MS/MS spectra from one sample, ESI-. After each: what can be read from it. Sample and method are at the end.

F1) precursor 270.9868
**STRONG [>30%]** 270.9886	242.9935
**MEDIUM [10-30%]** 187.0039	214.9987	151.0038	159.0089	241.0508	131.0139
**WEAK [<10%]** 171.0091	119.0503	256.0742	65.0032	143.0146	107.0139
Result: No confident match or formula. CE 27.5.

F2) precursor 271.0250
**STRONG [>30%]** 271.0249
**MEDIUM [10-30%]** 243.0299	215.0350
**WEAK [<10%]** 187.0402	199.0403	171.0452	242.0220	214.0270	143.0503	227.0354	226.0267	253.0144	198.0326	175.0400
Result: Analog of Demethylwedelolactone (O=c1oc2cc(O)cc(O)c2c2oc3cc(O)c(O)cc3c12); mass difference -27.9949, -CO. (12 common, 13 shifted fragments) Likely C14H8O6, observed as [M-H]-. The scaffold is a hypothesis. CE 27.5.
Peak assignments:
- 171.0452 = C11H7O2- (loss of C3O4)
- 187.0402 = C11H7O3- (loss of C3O3)
- 199.0403 = C12H7O3- (loss of C2O3)
- 215.0350 = C12H7O4- (loss of C2O2)
- 227.0354 = C13H7O4- (loss of CO2)
- 243.0299 = C13H7O5- (loss of CO)
- 271.0249 = precursor

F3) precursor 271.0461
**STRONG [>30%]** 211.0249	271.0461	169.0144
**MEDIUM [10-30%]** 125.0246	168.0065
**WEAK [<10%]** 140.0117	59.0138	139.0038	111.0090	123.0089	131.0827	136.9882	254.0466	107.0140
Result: Composition C11H11O8-; not identified further. Likely class: Benzene and substituted derivatives. Estimated probability 1.00. CE 27.5.
Peak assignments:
- 59.0138 = C2H3O2-
- 111.0090 = C5H3O3-
- 125.0246 = C6H5O3-
- 168.0065 = C7H4O5-•
- 169.0144 = C7H5O5-
- 211.0249 = C9H7O6- (loss of C2H4O2)
- 271.0461 = precursor

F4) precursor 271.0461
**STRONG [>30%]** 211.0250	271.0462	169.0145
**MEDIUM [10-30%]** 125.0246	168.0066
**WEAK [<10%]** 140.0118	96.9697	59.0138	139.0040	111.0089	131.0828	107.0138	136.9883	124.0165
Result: Composition C11H11O8-; not identified further. Likely class: Benzene and substituted derivatives. Estimated probability 1.00. CE 27.5.
Peak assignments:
- 59.0138 = C2H3O2-
- 111.0089 = C5H3O3-
- 125.0246 = C6H5O3-
- 168.0066 = C7H4O5-•
- 169.0145 = C7H5O5-
- 211.0250 = C9H7O6- (loss of C2H4O2)
- 271.0462 = precursor

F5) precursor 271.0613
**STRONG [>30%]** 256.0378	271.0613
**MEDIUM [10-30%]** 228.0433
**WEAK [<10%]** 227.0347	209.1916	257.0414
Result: Composition C15H11O5-; not identified further. Estimated probability 1.00. CE 27.5.
Peak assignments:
- 227.0347 = C13H7O4- (loss of C2H4O)
- 228.0433 = C13H8O4-•
- 256.0378 = C14H8O5-•
- 271.0613 = precursor

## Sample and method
Species named by the depositors: Callistemon rigidus
MS platform: Q Exactive
Title: Reference metabolome of Callistemon rigidus, several tissues, redundant spectra removed
